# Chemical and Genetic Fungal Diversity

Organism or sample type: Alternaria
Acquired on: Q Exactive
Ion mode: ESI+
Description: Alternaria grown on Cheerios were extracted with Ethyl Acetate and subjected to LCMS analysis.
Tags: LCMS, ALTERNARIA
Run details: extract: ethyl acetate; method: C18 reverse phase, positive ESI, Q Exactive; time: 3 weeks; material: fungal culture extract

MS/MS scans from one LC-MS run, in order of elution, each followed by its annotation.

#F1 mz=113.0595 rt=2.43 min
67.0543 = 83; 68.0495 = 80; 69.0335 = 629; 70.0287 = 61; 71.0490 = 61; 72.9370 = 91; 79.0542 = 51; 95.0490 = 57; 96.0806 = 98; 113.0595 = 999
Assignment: Ion formula C6H9O2+; adduct and structure open. May be an in-source fragment.
Peak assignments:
- 67.0543 C5H7+ (CH2O2 lost)
- 69.0335 C4H5O+ (C2H4O lost)
- 71.0490 C4H7O+ (C2H2O lost)
- 95.0490 C6H7O+ (H2O lost)
- 113.0595 C6H9O2+ (precursor)

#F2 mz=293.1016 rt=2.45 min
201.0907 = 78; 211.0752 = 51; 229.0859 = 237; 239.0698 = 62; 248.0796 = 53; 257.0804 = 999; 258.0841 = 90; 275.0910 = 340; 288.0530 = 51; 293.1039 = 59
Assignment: Formula C15H16O6, ion [M+H]+. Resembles Altenuene (COc1cc(O)c2c(c1)C1=CC(O)C(O)CC1(C)OC2=O) but not peak for peak; possibly an isomer.
Peak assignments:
- 201.0907 C13H13O2+ (C2H4O4 lost)
- 211.0752 C14H11O2+ (CH6O4 lost)
- 229.0859 C14H13O3+ (CH2O2 + H2O lost)
- 239.0698 C15H11O3+ (3 H2O lost)
- 257.0804 C15H13O4+ (2 H2O lost)
- 275.0910 C15H15O5+ (H2O lost)
- 293.1039 C15H17O6+ (precursor)

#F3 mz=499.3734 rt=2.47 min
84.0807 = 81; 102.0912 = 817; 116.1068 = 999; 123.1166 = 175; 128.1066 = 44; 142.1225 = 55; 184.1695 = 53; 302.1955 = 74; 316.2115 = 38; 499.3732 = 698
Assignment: C27H51N2O6+; most likely C27H50N2O6 as [M+H]+. No structure assigned.
Peak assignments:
- 84.0807 C5H10N+
- 102.0912 C5H12NO+
- 116.1068 C6H14NO+
- 123.1166 C9H15+
- 128.1066 C7H14NO+
- 142.1225 C8H16NO+
- 184.1695 C11H22NO+
- 302.1955 C15H28NO5+ (C12H23NO lost)
- 499.3732 C27H51N2O6+ (precursor)

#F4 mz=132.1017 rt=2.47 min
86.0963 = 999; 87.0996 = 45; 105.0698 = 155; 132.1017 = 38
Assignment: C6H14NO2+; most likely C6H13NO2 as [M+H]+. No structure assigned. Likely class: Carboxylic acids and derivatives.
Structure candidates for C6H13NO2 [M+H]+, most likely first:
- Leucine, CC(C)CC(N)C(=O)O (15%)
- Isoleucine, CCC(C)C(N)C(=O)O (4%)
- Norleucine, CCCCC(N)C(=O)O (4%)
- none of these (77%)
Peak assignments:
- 86.0963 C5H12N+ (CH2O2 lost)
- 132.1017 C6H14NO2+ (precursor)

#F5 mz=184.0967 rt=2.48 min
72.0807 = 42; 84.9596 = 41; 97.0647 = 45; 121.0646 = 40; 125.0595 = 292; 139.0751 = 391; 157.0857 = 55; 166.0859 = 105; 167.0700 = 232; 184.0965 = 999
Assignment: C9H14NO3+; most likely C9H13NO3 as [M+H]+. No structure assigned.
Structure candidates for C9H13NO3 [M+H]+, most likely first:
- 3-Aipta, CC(=O)C1=C(O)C(C(C)C)NC1=O (15%)
- none of these (85%)
Peak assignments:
- 72.0807 C4H10N+ (C5H4O3 lost)
- 97.0647 C6H9O+ (C3H5NO2 lost)
- 121.0646 C8H9O+ (CH5NO2 lost)
- 125.0595 C7H9O2+ (C2H5NO lost)
- 139.0751 C8H11O2+ (CH3NO lost)
- 157.0857 C8H13O3+ (HCN lost)
- 166.0859 C9H12NO2+ (H2O lost)
- 167.0700 C9H11O3+ (NH3 lost)
- 184.0965 C9H14NO3+ (precursor)

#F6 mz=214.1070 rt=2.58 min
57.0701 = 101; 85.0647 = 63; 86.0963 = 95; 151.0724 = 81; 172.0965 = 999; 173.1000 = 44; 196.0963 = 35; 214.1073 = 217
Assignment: Ion formula C10H16NO4+; adduct and structure open.
Peak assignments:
- 57.0701 C4H9+ (C6H7NO4 lost)
- 85.0647 C5H9O+ (C5H7NO3 lost)
- 86.0963 C5H12N+ (C5H4O4 lost)
- 172.0965 C8H14NO3+ (C2H2O lost)
- 214.1073 C10H16NO4+ (precursor)

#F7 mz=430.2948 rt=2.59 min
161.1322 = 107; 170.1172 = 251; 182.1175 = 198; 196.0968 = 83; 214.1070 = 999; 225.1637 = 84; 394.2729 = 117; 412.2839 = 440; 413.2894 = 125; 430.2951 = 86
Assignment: [M+H]+ of C26H39NO4; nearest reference C12C(C)CC(C)CC1C=CC(C1(C)OC1C)C2C(=O)c1c(O)c(C(C)CC)n(C)c1O, or a close isomer.
Peak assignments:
- 161.1322 C12H17+
- 170.1172 C9H16NO2+
- 182.1175 C10H16NO2+
- 196.0968 C10H14NO3+
- 214.1070 C10H16NO4+
- 225.1637 C17H21+
- 394.2729 C26H36NO2+ (2 H2O lost)
- 412.2839 C26H38NO3+ (H2O lost)
- 430.2951 C26H40NO4+ (precursor)

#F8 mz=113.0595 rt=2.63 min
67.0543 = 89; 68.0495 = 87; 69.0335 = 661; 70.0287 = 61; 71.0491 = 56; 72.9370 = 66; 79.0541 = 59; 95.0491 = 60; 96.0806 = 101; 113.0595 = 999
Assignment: Ion formula C6H9O2+; adduct and structure open.
Structure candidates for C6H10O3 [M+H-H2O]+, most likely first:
- (Hydroxyethyl)methacrylate, C=C(C)C(=O)OCCO (14%)
- none of these (86%)
Peak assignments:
- 67.0543 C5H7+ (CH2O2 lost)
- 69.0335 C4H5O+ (C2H4O lost)
- 71.0491 C4H7O+ (C2H2O lost)
- 95.0491 C6H7O+ (H2O lost)
- 113.0595 C6H9O2+ (precursor)

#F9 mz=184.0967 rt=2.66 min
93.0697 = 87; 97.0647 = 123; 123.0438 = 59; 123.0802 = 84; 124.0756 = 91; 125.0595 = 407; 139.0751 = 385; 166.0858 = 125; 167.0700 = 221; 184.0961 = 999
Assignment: Ion formula C9H14NO3+; adduct and structure open.
Peak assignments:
- 93.0697 C7H9+ (C2H5NO3 lost)
- 97.0647 C6H9O+ (C3H5NO2 lost)
- 123.0438 C7H7O2+ (C2H7NO lost)
- 123.0802 C8H11O+ (CH3NO2 lost)
- 124.0756 C7H10NO+ (C2H4O2 lost)
- 125.0595 C7H9O2+ (C2H5NO lost)
- 139.0751 C8H11O2+ (CH3NO lost)
- 166.0858 C9H12NO2+ (H2O lost)
- 167.0700 C9H11O3+ (NH3 lost)
- 184.0961 C9H14NO3+ (precursor)

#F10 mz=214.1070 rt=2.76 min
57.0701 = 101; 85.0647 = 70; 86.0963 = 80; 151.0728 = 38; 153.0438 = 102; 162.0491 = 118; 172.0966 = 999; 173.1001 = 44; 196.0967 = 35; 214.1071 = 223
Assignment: Ion formula C10H16NO4+; adduct and structure open.
Peak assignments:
- 57.0701 C4H9+ (C6H7NO4 lost)
- 85.0647 C5H9O+ (C5H7NO3 lost)
- 86.0963 C5H12N+ (C5H4O4 lost)
- 172.0966 C8H14NO3+ (C2H2O lost)
- 214.1071 C10H16NO4+ (precursor)

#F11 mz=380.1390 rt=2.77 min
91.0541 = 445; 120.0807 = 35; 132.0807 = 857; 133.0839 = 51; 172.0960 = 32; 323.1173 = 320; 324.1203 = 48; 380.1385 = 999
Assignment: Level 2: Benzomalvin B | C24H17N3O2 | [M+H]+ | n12c(nc3ccccc3c1=O)C(=Cc1ccccc1)N(C)C(=O)c1ccccc1-2.
Peak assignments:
- 91.0541 C7H7+ benzyl/tropylium
- 132.0807 C9H10N+
- 323.1173 C22H15N2O+ (C2H3NO lost)
- 380.1385 C24H18N3O2+ (precursor)

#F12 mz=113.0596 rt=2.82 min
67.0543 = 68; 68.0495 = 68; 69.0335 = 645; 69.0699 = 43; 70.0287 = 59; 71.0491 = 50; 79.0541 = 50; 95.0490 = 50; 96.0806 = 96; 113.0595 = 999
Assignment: Ion formula C6H9O2+; adduct and structure open.
Structure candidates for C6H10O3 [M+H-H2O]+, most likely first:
- (Hydroxyethyl)methacrylate, C=C(C)C(=O)OCCO (14%)
- none of these (86%)
Peak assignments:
- 67.0543 C5H7+ (CH2O2 lost)
- 69.0335 C4H5O+ (C2H4O lost)
- 69.0699 C5H9+ (CO2 lost)
- 71.0491 C4H7O+ (C2H2O lost)
- 95.0490 C6H7O+ (H2O lost)
- 113.0595 C6H9O2+ (precursor)

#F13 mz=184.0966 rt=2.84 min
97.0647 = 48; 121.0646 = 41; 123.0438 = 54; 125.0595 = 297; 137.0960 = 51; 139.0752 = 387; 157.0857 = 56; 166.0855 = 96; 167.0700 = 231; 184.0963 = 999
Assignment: Ion formula C9H14NO3+; adduct and structure open.
Peak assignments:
- 97.0647 C6H9O+ (C3H5NO2 lost)
- 121.0646 C8H9O+ (CH5NO2 lost)
- 123.0438 C7H7O2+ (C2H7NO lost)
- 125.0595 C7H9O2+ (C2H5NO lost)
- 139.0752 C8H11O2+ (CH3NO lost)
- 157.0857 C8H13O3+ (HCN lost)
- 166.0855 C9H12NO2+ (H2O lost)
- 167.0700 C9H11O3+ (NH3 lost)
- 184.0963 C9H14NO3+ (precursor)

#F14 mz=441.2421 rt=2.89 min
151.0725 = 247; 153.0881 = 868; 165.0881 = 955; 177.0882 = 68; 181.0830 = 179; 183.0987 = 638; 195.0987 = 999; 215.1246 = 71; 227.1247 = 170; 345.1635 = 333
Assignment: Not annotated.

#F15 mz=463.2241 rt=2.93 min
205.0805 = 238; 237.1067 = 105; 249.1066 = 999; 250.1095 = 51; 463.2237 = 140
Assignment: No confident match or formula.

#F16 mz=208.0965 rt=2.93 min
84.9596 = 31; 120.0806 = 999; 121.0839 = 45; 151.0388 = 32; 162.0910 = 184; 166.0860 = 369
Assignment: Level 2: N-acetylphenylalanine | C11H13NO3 | [M+H]+ | O=C(O)C(Cc1ccccc1)NC(C)=O.
Peak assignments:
- 120.0806 C8H10N+ phenylalanine immonium
- 162.0910 C10H12NO+ (CH2O2 lost)
- 166.0860 C9H12NO2+ (C2H2O lost)

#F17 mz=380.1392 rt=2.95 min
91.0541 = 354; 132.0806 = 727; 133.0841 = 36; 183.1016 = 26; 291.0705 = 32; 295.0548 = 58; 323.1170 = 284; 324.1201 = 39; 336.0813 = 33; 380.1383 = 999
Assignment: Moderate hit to Benzomalvin B, CN1C(=O)c2ccccc2-n2c(nc3ccccc3c2=O)C1=Cc1ccccc1; C24H17N3O2 as [M+H]+. The formula is firmer than the structure.
Peak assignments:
- 91.0541 C7H7+
- 132.0806 C9H10N+
- 323.1170 C22H15N2O+ (C2H3NO lost)
- 380.1383 C24H18N3O2+ (precursor)

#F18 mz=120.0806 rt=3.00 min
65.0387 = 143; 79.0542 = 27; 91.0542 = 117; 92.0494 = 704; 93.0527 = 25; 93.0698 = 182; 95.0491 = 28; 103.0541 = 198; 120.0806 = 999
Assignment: Ion formula C8H10N+; adduct and structure open. May be an in-source fragment.
Peak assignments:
- 65.0387 C5H5+ (C3H5N lost)
- 91.0542 C7H7+ (CH3N lost)
- 92.0494 C6H6N+ (C2H4 lost)
- 93.0698 C7H9+ (HCN lost)
- 103.0541 C8H7+ (NH3 lost)
- 120.0806 C8H10N+ (precursor)

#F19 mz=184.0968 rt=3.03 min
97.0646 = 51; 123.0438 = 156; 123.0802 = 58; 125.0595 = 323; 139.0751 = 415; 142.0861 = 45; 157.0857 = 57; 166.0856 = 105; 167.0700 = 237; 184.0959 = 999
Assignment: C9H14NO3+; most likely C9H13NO3 as [M+H]+. No structure assigned.
Structure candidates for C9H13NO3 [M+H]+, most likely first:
- 3-Aipta, CC(=O)C1=C(O)C(C(C)C)NC1=O (20%)
- none of these (80%)
Peak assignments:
- 97.0646 C6H9O+ (C3H5NO2 lost)
- 123.0438 C7H7O2+ (C2H7NO lost)
- 123.0802 C8H11O+ (CH3NO2 lost)
- 125.0595 C7H9O2+ (C2H5NO lost)
- 139.0751 C8H11O2+ (CH3NO lost)
- 142.0861 C7H12NO2+ (C2H2O lost)
- 157.0857 C8H13O3+ (HCN lost)
- 166.0856 C9H12NO2+ (H2O lost)
- 167.0700 C9H11O3+ (NH3 lost)
- 184.0959 C9H14NO3+ (precursor)

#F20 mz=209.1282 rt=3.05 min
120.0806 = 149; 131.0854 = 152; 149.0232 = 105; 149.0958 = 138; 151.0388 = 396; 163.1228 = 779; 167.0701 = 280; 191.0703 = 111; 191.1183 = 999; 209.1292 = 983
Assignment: Ion formula C11H17N2O2+; adduct and structure open.
Peak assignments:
- 120.0806 C8H10N+ (C3H7NO2 lost)
- 131.0854 C10H11+ (CH6N2O2 lost)
- 149.0958 C10H13O+ (CH4N2O lost)
- 163.1228 C10H15N2+ (CH2O2 lost)
- 191.1183 C11H15N2O+ (H2O lost)
- 209.1292 C11H17N2O2+ (precursor)

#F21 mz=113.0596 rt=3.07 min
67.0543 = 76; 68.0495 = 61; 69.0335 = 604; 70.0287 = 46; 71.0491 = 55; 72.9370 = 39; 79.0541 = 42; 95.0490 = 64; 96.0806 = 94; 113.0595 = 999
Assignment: Ion formula C6H9O2+; adduct and structure open.
Structure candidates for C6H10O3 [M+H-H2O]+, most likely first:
- (Hydroxyethyl)methacrylate, C=C(C)C(=O)OCCO (14%)
- none of these (86%)
Peak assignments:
- 67.0543 C5H7+ (CH2O2 lost)
- 69.0335 C4H5O+ (C2H4O lost)
- 71.0491 C4H7O+ (C2H2O lost)
- 95.0490 C6H7O+ (H2O lost)
- 113.0595 C6H9O2+ (precursor)

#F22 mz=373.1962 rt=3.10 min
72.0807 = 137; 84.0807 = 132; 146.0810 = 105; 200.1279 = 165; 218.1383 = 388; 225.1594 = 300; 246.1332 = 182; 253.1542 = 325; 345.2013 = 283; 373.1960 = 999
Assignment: C17H29N2O7+; most likely C17H28N2O7 as [M+H]+. No structure assigned.
Peak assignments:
- 72.0807 C4H10N+
- 84.0807 C5H10N+
- 146.0810 C6H12NO3+
- 200.1279 C10H18NO3+ (C7H11NO4 lost)
- 218.1383 C10H20NO4+ (C7H9NO3 lost)
- 225.1594 C12H21N2O2+ (C5H8O5 lost)
- 246.1332 C11H20NO5+ (C6H9NO2 lost)
- 253.1542 C13H21N2O3+ (C4H8O4 lost)
- 345.2013 C16H29N2O6+ (CO lost)
- 373.1960 C17H29N2O7+ (precursor)

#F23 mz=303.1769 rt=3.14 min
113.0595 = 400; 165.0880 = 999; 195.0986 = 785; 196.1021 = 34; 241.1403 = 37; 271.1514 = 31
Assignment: Ion formula C11H23N6O4+; adduct and structure open.
Peak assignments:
- 113.0595 C6H9O2+ (C5H14N6O2 lost)
- 165.0880 C6H9N6+ (C5H14O4 lost)

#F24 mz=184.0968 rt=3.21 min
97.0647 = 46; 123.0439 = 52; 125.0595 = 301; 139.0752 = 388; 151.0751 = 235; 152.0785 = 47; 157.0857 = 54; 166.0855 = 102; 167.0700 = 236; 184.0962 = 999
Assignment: Ion formula C9H14NO3+; adduct and structure open.
Peak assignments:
- 97.0647 C6H9O+ (C3H5NO2 lost)
- 123.0439 C7H7O2+ (C2H7NO lost)
- 125.0595 C7H9O2+ (C2H5NO lost)
- 139.0752 C8H11O2+ (CH3NO lost)
- 157.0857 C8H13O3+ (HCN lost)
- 166.0855 C9H12NO2+ (H2O lost)
- 167.0700 C9H11O3+ (NH3 lost)
- 184.0962 C9H14NO3+ (precursor)

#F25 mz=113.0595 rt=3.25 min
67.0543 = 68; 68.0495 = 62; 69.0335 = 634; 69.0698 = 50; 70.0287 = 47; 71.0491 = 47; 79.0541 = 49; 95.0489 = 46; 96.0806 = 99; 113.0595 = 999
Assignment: Ion formula C6H9O2+; adduct and structure open.
Structure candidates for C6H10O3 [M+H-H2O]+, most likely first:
- (Hydroxyethyl)methacrylate, C=C(C)C(=O)OCCO (39%)
- none of these (61%)
Peak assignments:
- 67.0543 C5H7+ (CH2O2 lost)
- 69.0335 C4H5O+ (C2H4O lost)
- 69.0698 C5H9+ (CO2 lost)
- 71.0491 C4H7O+ (C2H2O lost)
- 95.0489 C6H7O+ (H2O lost)
- 113.0595 C6H9O2+ (precursor)

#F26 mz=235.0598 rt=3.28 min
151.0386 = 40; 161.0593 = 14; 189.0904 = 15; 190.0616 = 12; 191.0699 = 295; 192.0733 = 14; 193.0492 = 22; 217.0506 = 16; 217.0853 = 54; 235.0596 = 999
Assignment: C12H11O5+; most likely C12H10O5 as [M+H]+. No structure assigned.
Structure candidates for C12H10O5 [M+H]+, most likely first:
- COc1ccc2c(CC(=O)O)cc(=O)oc2c1 (24%)
- Cc1cc(O)cc2oc(CC(=O)O)cc(=O)c12 (in silico) (4%)
- 2-(7-hydroxy-8-methyl-2-oxochromen-4-yl)acetic acid, Cc1c(O)ccc2c(CC(=O)O)cc(=O)oc12 (3%)
- none of these (69%)
Peak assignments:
- 151.0386 C8H7O3+ (C4H4O2 lost)
- 161.0593 C10H9O2+ (C2H2O3 lost)
- 191.0699 C11H11O3+ (CO2 lost)
- 193.0492 C10H9O4+ (C2H2O lost)
- 235.0596 C12H11O5+ (precursor)

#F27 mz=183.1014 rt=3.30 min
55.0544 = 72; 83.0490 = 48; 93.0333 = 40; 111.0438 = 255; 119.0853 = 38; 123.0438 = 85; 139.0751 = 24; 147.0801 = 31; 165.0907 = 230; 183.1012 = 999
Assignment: C10H15O3+; most likely C10H14O3 as [M+H]+. No structure assigned.
Peak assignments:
- 55.0544 C4H7+ (C6H8O3 lost)
- 83.0490 C5H7O+ (C5H8O2 lost)
- 93.0333 C6H5O+ (C4H10O2 lost)
- 111.0438 C6H7O2+ (C4H8O lost)
- 119.0853 C9H11+ (CH2O2 + H2O lost)
- 123.0438 C7H7O2+ (C3H8O lost)
- 139.0751 C8H11O2+ (C2H4O lost)
- 147.0801 C10H11O+ (2 H2O lost)
- 165.0907 C10H13O2+ (H2O lost)
- 183.1012 C10H15O3+ (precursor)

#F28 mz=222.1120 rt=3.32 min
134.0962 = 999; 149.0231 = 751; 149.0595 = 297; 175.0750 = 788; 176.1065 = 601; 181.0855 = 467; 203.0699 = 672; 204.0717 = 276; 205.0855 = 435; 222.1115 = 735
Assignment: Ion formula C12H16NO3+; adduct and structure open. Likely class: Carboxylic acids and derivatives.
Peak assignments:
- 134.0962 C9H12N+ (C3H4O3 lost)
- 149.0231 C8H5O3+ (C4H11N lost)
- 149.0595 C9H9O2+ (C3H7NO lost)
- 175.0750 C11H11O2+ (CH5NO lost)
- 176.1065 C11H14NO+ (CH2O2 lost)
- 181.0855 C10H13O3+ (C2H3N lost)
- 205.0855 C12H13O3+ (NH3 lost)
- 222.1115 C12H16NO3+ (precursor)

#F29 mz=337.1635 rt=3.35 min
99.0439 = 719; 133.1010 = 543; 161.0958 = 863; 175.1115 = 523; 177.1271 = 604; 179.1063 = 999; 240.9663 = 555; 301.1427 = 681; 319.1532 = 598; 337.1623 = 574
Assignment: Formula C18H24O6 ([M+H]+), rings plus double bonds: 7. No structure assigned.
Peak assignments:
- 99.0439 C5H7O2+
- 133.1010 C10H13+
- 161.0958 C11H13O+ (C7H12O5 lost)
- 175.1115 C12H15O+ (C6H10O5 lost)
- 177.1271 C12H17O+ (C6H8O5 lost)
- 179.1063 C11H15O2+ (C7H10O4 lost)
- 301.1427 C18H21O4+ (2 H2O lost)
- 319.1532 C18H23O5+ (H2O lost)
- 337.1623 C18H25O6+ (precursor)

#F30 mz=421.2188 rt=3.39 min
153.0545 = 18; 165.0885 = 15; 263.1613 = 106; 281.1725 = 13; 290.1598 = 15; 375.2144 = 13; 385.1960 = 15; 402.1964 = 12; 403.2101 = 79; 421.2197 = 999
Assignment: C21H34NaO7+; most likely C21H34O7 as [M+Na]+. No structure assigned.
Peak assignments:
- 153.0545 C8H9O3+
- 165.0885 C8H14NaO2+
- 263.1613 C14H24NaO3+ (C7H10O4 lost)
- 281.1725 C14H26NaO4+ (C7H8O3 lost)
- 375.2144 C20H32NaO5+ (CH2O2 lost)
- 421.2197 C21H34NaO7+ (precursor)

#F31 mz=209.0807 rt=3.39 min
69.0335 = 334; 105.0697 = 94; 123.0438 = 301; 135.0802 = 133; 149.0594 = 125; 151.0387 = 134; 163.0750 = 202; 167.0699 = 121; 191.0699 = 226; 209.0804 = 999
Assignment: Precursor ion composition C11H13O4+; no structure assigned.
Peak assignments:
- 69.0335 C4H5O+ (C7H8O3 lost)
- 105.0697 C8H9+ (C3H4O4 lost)
- 123.0438 C7H7O2+ (C4H6O2 lost)
- 135.0802 C9H11O+ (C2H2O3 lost)
- 149.0594 C9H9O2+ (C2H4O2 lost)
- 151.0387 C8H7O3+ (C3H6O lost)
- 163.0750 C10H11O2+ (CH2O2 lost)
- 167.0699 C9H11O3+ (C2H2O lost)
- 191.0699 C11H11O3+ (H2O lost)
- 209.0804 C11H13O4+ (precursor)

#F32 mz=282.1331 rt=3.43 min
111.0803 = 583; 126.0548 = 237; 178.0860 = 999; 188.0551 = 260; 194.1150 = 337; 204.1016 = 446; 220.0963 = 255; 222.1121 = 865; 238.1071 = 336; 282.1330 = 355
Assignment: C14H20NO5+; most likely C14H19NO5 as [M+H]+. No structure assigned.
Peak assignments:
- 111.0803 C7H11O+ (C7H9NO4 lost)
- 126.0548 C6H8NO2+ (C8H12O3 lost)
- 178.0860 C10H12NO2+ (C4H8O3 lost)
- 188.0551 C7H10NO5+ (C7H10 lost)
- 204.1016 C12H14NO2+ (C2H6O3 lost)
- 220.0963 C12H14NO3+ (C2H6O2 lost)
- 222.1121 C12H16NO3+ (C2H4O2 lost)
- 238.1071 C12H16NO4+ (C2H4O lost)
- 282.1330 C14H20NO5+ (precursor)

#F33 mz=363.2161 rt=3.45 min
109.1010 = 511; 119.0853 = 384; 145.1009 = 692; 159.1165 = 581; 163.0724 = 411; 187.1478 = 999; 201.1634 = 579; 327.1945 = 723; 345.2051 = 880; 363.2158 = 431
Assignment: Ion formula C21H31O5+; adduct and structure open.
Peak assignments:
- 109.1010 C8H13+
- 119.0853 C9H11+
- 145.1009 C11H13+
- 159.1165 C12H15+
- 187.1478 C14H19+ (C7H12O5 lost)
- 201.1634 C15H21+ (C6H10O5 lost)
- 327.1945 C21H27O3+ (2 H2O lost)
- 345.2051 C21H29O4+ (H2O lost)
- 363.2158 C21H31O5+ (precursor)

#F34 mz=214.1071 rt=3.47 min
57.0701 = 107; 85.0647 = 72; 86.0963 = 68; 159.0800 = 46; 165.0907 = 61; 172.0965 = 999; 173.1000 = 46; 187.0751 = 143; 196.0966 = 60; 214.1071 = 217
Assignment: Ion formula C10H16NO4+; adduct and structure open.
Peak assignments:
- 57.0701 C4H9+ (C6H7NO4 lost)
- 85.0647 C5H9O+ (C5H7NO3 lost)
- 86.0963 C5H12N+ (C5H4O4 lost)
- 172.0965 C8H14NO3+ (C2H2O lost)
- 196.0966 C10H14NO3+ (H2O lost)
- 214.1071 C10H16NO4+ (precursor)

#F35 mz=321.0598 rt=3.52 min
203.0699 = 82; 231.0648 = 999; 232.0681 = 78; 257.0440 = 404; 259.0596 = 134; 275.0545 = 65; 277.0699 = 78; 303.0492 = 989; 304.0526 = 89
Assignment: C15H13O8+; most likely C15H12O8 as [M+H]+. No structure assigned. Likely class: Benzene and substituted derivatives.
Structure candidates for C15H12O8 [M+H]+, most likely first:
- alternarian acid, COc1cc(O)c(C(=O)O)c(-c2c(C)cc(C(=O)O)oc2=O)c1 (30%)
- Alternatain B, COc1cc(O)c(C(=O)O)c(-c2cc(=O)oc(C(=O)O)c2C)c1 (7%)
- COc1cc(O)c(C(=O)O)c(-c2c(C)cc(=O)oc2C(=O)O)c1 (4%)
- COc1cc(O)cc(-c2c(C)cc(C(=O)O)oc2=O)c1C(=O)O (4%)
- COc1cc(O)c2c(=O)oc(C(=O)O)c(C(C)=CC(=O)O)c2c1 (3%)
- none of these (52%)
Peak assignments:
- 203.0699 C12H11O3+ (C3H2O5 lost)
- 231.0648 C13H11O4+ (C2H2O4 lost)
- 257.0440 C14H9O5+ (CH2O2 + H2O lost)
- 259.0596 C14H11O5+ (CH2O3 lost)
- 275.0545 C14H11O6+ (CH2O2 lost)
- 277.0699 C14H13O6+ (CO2 lost)
- 303.0492 C15H11O7+ (H2O lost)

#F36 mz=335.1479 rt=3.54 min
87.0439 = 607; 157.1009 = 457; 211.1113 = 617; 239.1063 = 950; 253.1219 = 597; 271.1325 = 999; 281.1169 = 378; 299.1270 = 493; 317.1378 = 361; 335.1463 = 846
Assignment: No confident match or formula.

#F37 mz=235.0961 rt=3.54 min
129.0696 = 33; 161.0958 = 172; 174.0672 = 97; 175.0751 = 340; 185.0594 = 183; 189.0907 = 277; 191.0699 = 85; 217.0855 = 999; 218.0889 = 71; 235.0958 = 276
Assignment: Ion formula C13H15O4+; adduct and structure open.
Peak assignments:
- 161.0958 C11H13O+ (C2H2O3 lost)
- 175.0751 C11H11O2+ (C2H4O2 lost)
- 185.0594 C12H9O2+ (CH6O2 lost)
- 189.0907 C12H13O2+ (CH2O2 lost)
- 191.0699 C11H11O3+ (C2H4O lost)
- 217.0855 C13H13O3+ (H2O lost)
- 235.0958 C13H15O4+ (precursor)

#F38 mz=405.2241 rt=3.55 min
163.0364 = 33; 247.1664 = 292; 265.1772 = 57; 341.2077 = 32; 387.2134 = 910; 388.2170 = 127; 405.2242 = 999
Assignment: C21H34NaO6+; most likely C21H34O6 as [M+Na]+. No structure assigned. Likely class: Prenol lipids.
Peak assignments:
- 247.1664 C14H24NaO2+ (C7H10O4 lost)
- 265.1772 C14H26NaO3+ (C7H8O3 lost)
- 387.2134 C21H32NaO5+ (H2O lost)
- 405.2242 C21H34NaO6+ (precursor)
